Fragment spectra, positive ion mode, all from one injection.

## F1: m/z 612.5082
{"Mz": [57.071, 59.061, 69.071, 71.086, 73.029, 73.066, 83.086, 85.102, 87.045, 88.113, 89.060, 91.058, 91.930, 102.128, 133.086, 177.113, 595.483, 596.481, 612.509], "h": [199, 279, 91, 299, 125, 90, 44, 189, 40, 165, 1000, 104, 195, 180, 325, 170, 288, 47, 215], "ion": ["C4H9+", "", "C5H9+", "C5H11+", "C3H5O2+", "C4H9O+", "C6H11+", "C6H13+", "C4H7O2+", "", "", "", "", "", "", "", "C32H67O9+ (NH3 lost)", "C31H66NO9+ (CH4 lost)", "precursor"]}
Ion C32H70NO9+, likely [M+NH4]+ of C32H66O9; structure open. Class: Organooxygen compounds. Estimated probability 0.99. Retention 363 s.
Ranked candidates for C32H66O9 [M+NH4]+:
CCCCCCCCCCCCCCCCOCCOCCOCCOCCOCCOCCOCCOCCO: 49%
something else: 51%

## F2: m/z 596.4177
{"Mz": [59.061, 83.087, 88.113, 91.929, 97.102, 102.128, 137.060, 138.064, 141.019, 403.358, 404.361, 543.368], "h": [252, 71, 109, 95, 82, 47, 1000, 77, 115, 405, 47, 48], "ion": ["", "C6H11+", "", "", "C7H13+", "", "C8H9O2+", "", "C6H5O4+", "C27H47O2+", "", "C33H51O6+ (2 H2O + NH3 lost)"]}
Ion C33H58NO8+, likely [M+NH4]+ of C33H54O8; structure open. Estimated probability 0.97. Retention 371 s.

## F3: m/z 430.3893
{"Mz": [57.071, 59.050, 71.086, 81.071, 85.102, 95.086, 96.081, 98.097, 114.092, 116.108, 156.139, 174.149, 175.152, 297.279, 298.284, 391.338, 392.341, 430.390], "h": [83, 66, 101, 78, 86, 69, 35, 365, 75, 98, 312, 854, 50, 337, 45, 176, 94, 1000], "ion": ["C4H9+", "C3H7O+", "C5H11+", "C6H9+", "C6H13+", "C7H11+", "C6H10N+", "C6H12N+", "C6H12NO+", "C6H14NO+", "C9H18NO+", "C9H20NO2+", "", "C19H37O2+", "", "", "", "precursor"]}
Ion C25H52NO4+, likely [M+H]+ of C25H51NO4; structure open. Class: Fatty Acyls. Estimated probability 0.96. Retention 372 s.
Ranked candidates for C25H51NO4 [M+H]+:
CCCCCCCCCCCCCCCC(=O)OC(C)CN(CC(C)O)CC(C)O (in silico): 19%
something else: 81%

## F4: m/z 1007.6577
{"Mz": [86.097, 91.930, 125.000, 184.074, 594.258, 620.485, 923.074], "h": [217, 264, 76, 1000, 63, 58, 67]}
Not annotated. Retention 374 s.

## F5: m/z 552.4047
{"Mz": [59.061, 60.082, 86.097, 88.113, 104.108, 125.000, 184.074, 552.405], "h": [239, 92, 213, 65, 725, 133, 1000, 372], "ion": ["", "C3H10N+", "C5H12N+", "C5H14N+", "C5H14NO+", "C2H6O4P+", "", "precursor"]}
Fragments are those of a lysophosphatidylcholine. Mass fits LPC 20:0, C28H58NO7P, as [M+H]+. Retention 381 s.

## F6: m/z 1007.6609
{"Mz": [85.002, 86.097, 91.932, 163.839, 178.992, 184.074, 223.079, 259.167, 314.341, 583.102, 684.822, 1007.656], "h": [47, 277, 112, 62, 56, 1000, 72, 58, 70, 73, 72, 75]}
Not annotated. Retention 383 s.

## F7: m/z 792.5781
{"Mz": [59.061, 86.097, 125.000, 184.074, 774.563], "h": [109, 139, 99, 1000, 77], "ion": ["", "C5H12N+", "C2H6O4P+", "", "C42H81NO9P+ (H2O lost)"]}
Lipid PC 34:1;O2 (C42H82NO10P, [M+H]+); chains and positions are not fixed. Estimated probability 0.94. Retention 385 s.

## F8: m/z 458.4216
{"Mz": [50.936, 57.071, 59.061, 71.086, 81.071, 83.086, 85.102, 88.113, 91.933, 95.086, 98.097, 101.060, 109.102, 116.107, 123.117, 129.055, 147.065, 156.139, 174.149, 325.311, 326.314, 458.421], "h": [34, 253, 209, 280, 79, 32, 217, 85, 45, 127, 173, 79, 79, 76, 36, 114, 122, 137, 311, 590, 98, 1000], "ion": ["", "C4H9+", "", "C5H11+", "C6H9+", "C6H11+", "C6H13+", "C5H14N+", "", "C7H11+", "C6H12N+", "C5H9O2+", "C8H13+", "C6H14NO+", "C9H15+", "C6H9O3+", "C6H11O4+", "C9H18NO+", "C9H20NO2+", "C21H41O2+", "", "precursor"]}
Composition C27H56NO4+; not identified further. Estimated probability 0.98. Retention 389 s.

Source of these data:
Source: Homo sapiens
Mass spectrometer: Q-Exactive
Preparation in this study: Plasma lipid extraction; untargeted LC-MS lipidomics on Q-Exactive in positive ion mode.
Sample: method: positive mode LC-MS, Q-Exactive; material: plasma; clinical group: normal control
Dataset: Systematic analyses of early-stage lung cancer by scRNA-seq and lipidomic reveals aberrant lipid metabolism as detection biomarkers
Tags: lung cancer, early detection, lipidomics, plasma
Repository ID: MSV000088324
